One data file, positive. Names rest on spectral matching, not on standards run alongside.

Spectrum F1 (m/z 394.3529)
89.0597 ... 100
133.0859 ... 49
377.3284 ... 48
195.1228 ... 46 C8H19O5+ (C13H29N lost)
71.0858 ... 38 C5H11+
57.0703 ... 36 C4H9+
85.1012 ... 35 C6H13+
394.3514 ... 16 C21H48NO5+ (precursor)
95.0856 ... 14 C7H11+
281.1723 ... 13
91.9127 ... 13
109.1012 ... 11 C8H13+
123.1163 ... 11 C9H15+
266.0949 ... 10
223.1674 ... 10
107.0851 ... 10 C8H11+
69.0702 ... 10 C5H9+
121.1007 ... 9 C9H13+
110.0550 ... 9
120.0581 ... 8
156.0345 ... 8
158.0010 ... 8
Annotation: Likely formula C21H44O5 ([M+NH4]+, ion C21H48NO5+). Estimated probability 0.94. Retention time: 165 s.
Structure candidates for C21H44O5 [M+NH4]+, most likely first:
- 2-[2-[2-(2-tridecoxyethoxy)ethoxy]ethoxy]ethanol, CCCCCCCCCCCCCOCCOCCOCCOCCO, p=30%
- 2-[2-[2-[2-(11-methyldodecoxy)ethoxy]ethoxy]ethoxy]ethanol, CC(C)CCCCCCCCCCOCCOCCOCCOCCO, p=5%
- something else, p=65%

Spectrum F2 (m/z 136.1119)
136.1120 ... 100 C9H14N+ (precursor)
121.0885 ... 5 C8H11N+•
108.0807 ... 3 C7H10N+ (C2H4 lost)
101.1380 ... 3
95.0855 ... 3 C7H11+ (C2H3N lost)
109.1009 ... 3 C8H13+ (HCN lost)
81.0700 ... 3 C6H9+ (C3H5N lost)
Annotation: The ion is C9H14N+. Estimated probability 0.98. Retention time: 229 s.

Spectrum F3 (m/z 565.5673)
282.2786 ... 100 C18H36NO+
310.3095 ... 98 C20H40NO+
281.2946 ... 29 C18H37N2+
309.3260 ... 26 C20H41N2+
327.3369 ... 21 C20H43N2O+
299.3052 ... 21 C18H39N2O+
283.2830 ... 10
565.5691 ... 8 C36H73N2O2+ (precursor)
311.3125 ... 8
328.3404 ... 3
300.3090 ... 2
89.0597 ... 2
57.0704 ... 2
254.3001 ... 2
71.0857 ... 2
140.9286 ... 2
60.9104 ... 2
97.1012 ... 2
55.9204 ... 1
Annotation: Likely formula C36H72N2O2 ([M+H]+, ion C36H73N2O2+). Estimated probability 0.99. Retention time: 167 s.
Structure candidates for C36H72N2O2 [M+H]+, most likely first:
- N-[2-(hexadecanoylamino)ethyl]octadecanamide, CCCCCCCCCCCCCCCCCC(=O)NCCNC(=O)CCCCCCCCCCCCCCC, p=55%
- something else, p=45%

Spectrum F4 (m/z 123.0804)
123.0804 ... 100 C8H11O+ (precursor)
81.0701 ... 7 C6H9+ (C2H2O lost)
72.9374 ... 7
95.0855 ... 7 C7H11+ (CO lost)
67.0547 ... 5 C5H7+ (C3H4O lost)
90.9478 ... 3
107.0730 ... 2
95.0490 ... 1 C6H7O+ (C2H4 lost)
94.0653 ... 1
105.0701 ... 1 C8H9+ (H2O lost)
79.0180 ... 1 C5H3O+ (C3H8 lost)
Annotation: The ion is C8H11O+. Estimated probability 1.00. Retention time: 198 s.

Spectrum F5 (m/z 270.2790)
270.2791 ... 100 C17H36NO+ (precursor)
158.1541 ... 39 C9H20NO+ (C8H16 lost)
71.0859 ... 25 C5H11+ (C12H25NO lost)
57.0704 ... 20 C4H9+
159.1578 ... 1
72.0891 ... 1
81.0700 ... 1
Annotation: Likely formula C17H35NO ([M+H]+, ion C17H36NO+). Estimated probability 0.97. Retention time: 167 s.
Structure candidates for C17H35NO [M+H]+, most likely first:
- N,N-bis(2-ethylhexyl)formamide, CCCCC(CC)CN(C=O)CC(CC)CCCC, p=15%
- N,N-dioctylformamide, CCCCCCCCN(C=O)CCCCCCCC, p=6%
- N-octylnonanamide, CCCCCCCCNC(=O)CCCCCCCC, p=4%
- something else, p=75%

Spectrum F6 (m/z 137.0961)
137.0963 ... 100 C9H13O+ (precursor)
95.0854 ... 36 C7H11+ (C2H2O lost)
70.9423 ... 21
81.0702 ... 19 C6H9+ (C3H4O lost)
109.1011 ... 17 C8H13+ (CO lost)
67.0548 ... 11 C5H7+ (C4H6O lost)
109.0651 ... 9 C7H9O+ (C2H4 lost)
91.0545 ... 8 C7H7+ (C2H6O lost)
97.0652 ... 8 C6H9O+ (C3H4 lost)
122.0726 ... 7 C8H10O+•
111.9688 ... 7
96.0897 ... 5
80.0123 ... 4
112.9679 ... 4
Annotation: The ion is C9H13O+. Estimated probability 1.00. Retention time: 195 s.
Structure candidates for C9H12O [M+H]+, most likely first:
- 4-Ethyl-2-methylphenol, CCc1ccc(O)c(C)c1, p=5%
- 2-Ethyl-6-methylphenol, CCc1cccc(C)c1O, p=4%
- Cc1ccc(C(C)O)cc1, p=4%
- 2-Ethyl-4-methylphenol, CCc1cc(C)ccc1O, p=3%
- something else, p=84%

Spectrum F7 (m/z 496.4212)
89.0598 ... 100
133.0860 ... 45
57.0704 ... 29 C4H9+
71.0859 ... 26 C5H11+
85.1013 ... 24 C6H13+
479.3942 ... 14 C26H55O7+ (NH3 lost)
177.1121 ... 13
283.1746 ... 11 C12H27O7+
109.1013 ... 6 C8H13+
97.1014 ... 6 C7H13+
69.0703 ... 5 C5H9+
284.2669 ... 4
95.0858 ... 3
83.0859 ... 3
73.0651 ... 3
283.2631 ... 2
215.2189 ... 2
285.2777 ... 2
113.1328 ... 2
90.0634 ... 2
219.7607 ... 2
98.1310 ... 1
Annotation: Likely formula C26H54O7 ([M+NH4]+, ion C26H58NO7+). Estimated probability 0.98. Retention time: 169 s.
Structure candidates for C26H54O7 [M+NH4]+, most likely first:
- 3,6,9,12,15,18-Hexaoxadotriacontan-1-ol, CCCCCCCCCCCCCCOCCOCCOCCOCCOCCOCCO, p=56%
- something else, p=44%

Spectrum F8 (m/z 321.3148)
321.3150 ... 100 C22H41O+ (precursor)
83.0857 ... 47 C6H11+
69.0702 ... 46 C5H9+
97.1012 ... 46 C7H13+
95.0856 ... 40 C7H11+
81.0701 ... 35 C6H9+
109.1012 ... 28 C8H13+
303.3040 ... 23 C22H39+ (H2O lost)
57.0703 ... 20 C4H9+
111.1168 ... 19 C8H15+
135.1171 ... 19 C10H15+ (C12H26O lost)
55.0547 ... 17 C4H7+
123.1166 ... 17 C9H15+ (C13H26O lost)
67.0546 ... 16 C5H7+
71.0857 ... 14 C5H11+
121.1015 ... 13 C9H13+
149.1326 ... 11 C11H17+ (C11H24O lost)
85.1013 ... 9 C6H13+
125.1324 ... 9 C9H17+ (C13H24O lost)
107.0854 ... 8 C8H11+
299.0610 ... 7
137.1324 ... 6 C10H17+ (C12H24O lost)
Annotation: The ion is C22H41O+. Estimated probability 1.00. Retention time: 186 s.

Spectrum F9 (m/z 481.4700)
282.2788 ... 100 C18H36NO+ (C12H25NO lost)
226.2168 ... 97 C14H28NO+
281.2942 ... 31 C18H37N2+
225.2324 ... 28 C14H29N2+
243.2431 ... 25 C14H31N2O+
299.3062 ... 21 C18H39N2O+ (C12H22O lost)
310.3109 ... 6 C20H40NO+ (C10H21NO lost)
481.4745 ... 6 C30H61N2O2+ (precursor)
198.1869 ... 5
283.2825 ... 5
254.2469 ... 4
227.2212 ... 4
309.8030 ... 3
206.9693 ... 3
194.8147 ... 3
176.2097 ... 3
Annotation: Likely formula C30H60N2O2 ([M+H]+, ion C30H61N2O2+). Estimated probability 0.97. Retention time: 220 s.
Structure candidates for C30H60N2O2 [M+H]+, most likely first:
- CCCCCCCCCCCCCCCC(=O)NCCNC(=O)CCCCCCCCCCC (in silico), p=18%
- something else, p=82%

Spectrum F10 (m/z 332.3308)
332.3307 ... 100 C23H42N+ (precursor)
91.0542 ... 43 C7H7+
240.2682 ... 32 C16H34N+ (C7H8 lost)
58.0656 ... 21 C3H8N+
291.0330 ... 4
219.0715 ... 4
96.0751 ... 3
230.7369 ... 3
Annotation: The ion is C23H42N+. Estimated probability 1.00. Retention time: 227 s.

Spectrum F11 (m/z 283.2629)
283.2623 ... 100 C18H35O2+ (precursor)
57.0705 ... 15 C4H9+
89.0597 ... 7
236.8794 ... 6
109.1009 ... 4 C8H13+ (C10H22O2 lost)
231.8991 ... 4
272.9095 ... 4
83.0857 ... 4 C6H11+
84.9654 ... 3
Annotation: The ion is C18H35O2+. Estimated probability 0.93. Retention time: 199 s.

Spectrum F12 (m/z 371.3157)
129.0546 ... 100 C6H9O3+
111.0441 ... 93 C6H7O2+
101.0598 ... 74 C5H9O2+
147.0654 ... 55 C6H11O4+
71.0859 ... 32 C5H11+
57.0704 ... 29 C4H9+ from *CCCC
91.0575 ... 20
309.2785 ... 9
285.0090 ... 8
83.0494 ... 8 C5H7O+
55.0547 ... 7 C4H7+
130.0580 ... 6
96.9827 ... 5
203.8384 ... 5
114.9759 ... 5
52.9124 ... 4
Annotation: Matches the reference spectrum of Di(2-ethylhexyl) adipate. Formula C22H42O4, ion [M+H]+, structure CCCCC(CC)COC(=O)CCCCC(=O)OCC(CC)CCCC. Retention time: 208 s.

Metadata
Mass spectrometer: Q Exactive
Study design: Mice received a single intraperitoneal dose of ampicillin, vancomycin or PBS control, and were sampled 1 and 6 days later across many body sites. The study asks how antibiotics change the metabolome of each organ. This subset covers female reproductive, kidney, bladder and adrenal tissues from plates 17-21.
Run type: blank
Method: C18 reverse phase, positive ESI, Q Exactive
Project: ABX 3D Mouse Plates 17-21
